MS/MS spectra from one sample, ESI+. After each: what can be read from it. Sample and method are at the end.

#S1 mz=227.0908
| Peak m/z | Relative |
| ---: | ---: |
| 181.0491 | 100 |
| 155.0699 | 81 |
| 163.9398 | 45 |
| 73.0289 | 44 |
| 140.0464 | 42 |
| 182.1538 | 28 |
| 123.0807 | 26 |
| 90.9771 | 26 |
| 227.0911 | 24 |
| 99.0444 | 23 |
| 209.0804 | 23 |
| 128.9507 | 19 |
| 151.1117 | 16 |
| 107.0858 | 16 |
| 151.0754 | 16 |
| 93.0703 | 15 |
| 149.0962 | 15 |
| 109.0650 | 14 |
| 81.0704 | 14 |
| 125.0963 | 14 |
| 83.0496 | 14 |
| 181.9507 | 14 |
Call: C11H15O5+; most likely C11H14O5 as [M+H]+. No structure assigned. Class: Organooxygen compounds. tR 2.4 min.
Ranked candidates for C11H14O5 [M+H]+: COc1cc(C(=O)CCO)cc(OC)c1O, p=0.12 | 3-hydroxy-1-(2-hydroxy-4,5-dimethoxyphenyl)propan-1-one, COc1cc(O)c(C(=O)CCO)cc1OC, p=0.03 | not listed, p=0.85
Peak formulas, by exact mass: 73.0289: C3H5O2+ | 81.0704: C6H9+ | 83.0496: C5H7O+ | 93.0703: C7H9+ | 99.0444: C5H7O2+ | 107.0858: C8H11+ | 109.0650: C7H9O+ | 123.0807: C8H11O+ | 125.0963: C8H13O+ | 140.0464: C7H8O3+• | 149.0962: C10H13O+ (CH2O4 lost) | 151.0754: C9H11O2+ (C2H4O3 lost) | 155.0699: C8H11O3+ (C3H4O2 lost) | 181.0491: C9H9O4+ (C2H6O lost) | 209.0804: C11H13O4+ (H2O lost) | 227.0911: precursor

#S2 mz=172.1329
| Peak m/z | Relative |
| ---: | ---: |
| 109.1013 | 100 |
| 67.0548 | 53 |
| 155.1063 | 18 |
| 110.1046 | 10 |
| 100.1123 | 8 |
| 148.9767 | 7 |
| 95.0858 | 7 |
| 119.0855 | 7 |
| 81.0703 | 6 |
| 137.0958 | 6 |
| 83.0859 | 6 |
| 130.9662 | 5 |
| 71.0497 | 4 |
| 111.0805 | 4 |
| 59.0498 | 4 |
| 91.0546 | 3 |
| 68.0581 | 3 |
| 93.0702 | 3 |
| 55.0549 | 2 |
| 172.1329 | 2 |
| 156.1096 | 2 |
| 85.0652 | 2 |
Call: C9H18NO2+; most likely C9H14O2 as [M+NH4]+. No structure assigned. tR 2.3 min.
Peak formulas, by exact mass: 59.0498: C3H7O+ | 67.0548: C5H7+ | 71.0497: C4H7O+ | 81.0703: C6H9+ (C3H9NO2 lost) | 83.0859: C6H11+ (C3H7NO2 lost) | 95.0858: C7H11+ (C2H7NO2 lost) | 109.1013: C8H13+ (CH5NO2 lost) | 111.0805: C7H11O+ (C2H7NO lost) | 119.0855: C9H11+ (2 H2O + NH3 lost) | 137.0958: C9H13O+ (H2O + NH3 lost) | 155.1063: C9H15O2+ (NH3 lost) | 172.1329: precursor

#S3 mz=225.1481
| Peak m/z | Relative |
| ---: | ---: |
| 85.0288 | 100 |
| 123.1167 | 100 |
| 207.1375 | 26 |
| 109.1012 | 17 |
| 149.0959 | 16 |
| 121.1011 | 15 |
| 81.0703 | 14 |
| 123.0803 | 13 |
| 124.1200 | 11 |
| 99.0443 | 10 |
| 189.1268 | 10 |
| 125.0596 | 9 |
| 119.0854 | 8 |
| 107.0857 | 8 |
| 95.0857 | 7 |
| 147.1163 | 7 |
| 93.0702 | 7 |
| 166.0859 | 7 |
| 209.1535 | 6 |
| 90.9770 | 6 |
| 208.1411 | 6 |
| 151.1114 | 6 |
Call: Composition C13H21O3+; not identified further. tR 2.3 min.
Peak formulas, by exact mass: 81.0703: C6H9+ | 85.0288: C4H5O2+ | 93.0702: C7H9+ | 95.0857: C7H11+ | 99.0443: C5H7O2+ | 107.0857: C8H11+ | 109.1012: C8H13+ | 119.0854: C9H11+ | 121.1011: C9H13+ | 123.0803: C8H11O+ | 123.1167: C9H15+ | 125.0596: C7H9O2+ | 147.1163: C11H15+ (C2H6O3 lost) | 149.0959: C10H13O+ (C3H8O2 lost) | 151.1114: C10H15O+ (C3H6O2 lost) | 189.1268: C13H17O+ (2 H2O lost) | 207.1375: C13H19O2+ (H2O lost)

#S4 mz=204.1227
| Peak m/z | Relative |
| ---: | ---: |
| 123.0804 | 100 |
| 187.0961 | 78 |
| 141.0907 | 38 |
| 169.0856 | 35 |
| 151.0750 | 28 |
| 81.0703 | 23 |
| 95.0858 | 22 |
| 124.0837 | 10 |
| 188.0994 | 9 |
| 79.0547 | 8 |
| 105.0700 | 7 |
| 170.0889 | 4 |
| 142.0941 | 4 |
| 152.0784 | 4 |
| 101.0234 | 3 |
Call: Composition C9H18NO4+; not identified further. tR 2.4 min.
Peak formulas, by exact mass: 79.0547: C6H7+ | 81.0703: C6H9+ | 95.0858: C7H11+ | 105.0700: C8H9+ (CH9NO4 lost) | 123.0804: C8H11O+ (CH7NO3 lost) | 141.0907: C8H13O2+ (CH5NO2 lost) | 151.0750: C9H11O2+ (2 H2O + NH3 lost) | 169.0856: C9H13O3+ (H2O + NH3 lost) | 187.0961: C9H15O4+ (NH3 lost)

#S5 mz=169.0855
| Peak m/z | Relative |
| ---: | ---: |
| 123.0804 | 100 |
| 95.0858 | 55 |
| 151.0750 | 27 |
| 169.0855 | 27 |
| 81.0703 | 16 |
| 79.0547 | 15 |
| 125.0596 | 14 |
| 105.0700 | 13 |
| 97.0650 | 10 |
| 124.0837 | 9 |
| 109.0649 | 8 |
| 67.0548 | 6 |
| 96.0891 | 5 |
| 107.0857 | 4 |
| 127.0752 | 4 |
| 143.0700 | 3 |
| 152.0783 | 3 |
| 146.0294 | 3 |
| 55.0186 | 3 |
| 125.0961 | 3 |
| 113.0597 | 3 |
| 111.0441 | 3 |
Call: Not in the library, but it fragments like Terrein (CCCC1CC(=O)C(=O)C1=O) offset by +14.0157 = +CH2. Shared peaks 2, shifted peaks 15. Likely C9H12O3, observed as [M+H]+. Reads as one more CH2 (methylated form or homolog). The link is tentative. tR 2.2 min.
Peak formulas, by exact mass: 55.0186: C3H3O+ | 67.0548: C5H7+ | 79.0547: C6H7+ (C3H6O3 lost) | 81.0703: C6H9+ (C3H4O3 lost) | 95.0858: C7H11+ (C2H2O3 lost) | 97.0650: C6H9O+ (C3H4O2 lost) | 105.0700: C8H9+ (CH2O2 + H2O lost) | 107.0857: C8H11+ (CH2O3 lost) | 109.0649: C7H9O+ (C2H4O2 lost) | 111.0441: C6H7O2+ (C3H6O lost) | 123.0804: C8H11O+ (CH2O2 lost) | 125.0596: C7H9O2+ (C2H4O lost) | 127.0752: C7H11O2+ (C2H2O lost) | 151.0750: C9H11O2+ (H2O lost) | 169.0855: precursor

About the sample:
Sample origin: Homo sapiens
Instrument: Q Exactive
Study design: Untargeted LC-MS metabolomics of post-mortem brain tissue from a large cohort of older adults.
Sample: material: brain tissue
Data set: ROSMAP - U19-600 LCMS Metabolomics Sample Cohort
Keywords: brain
Accession: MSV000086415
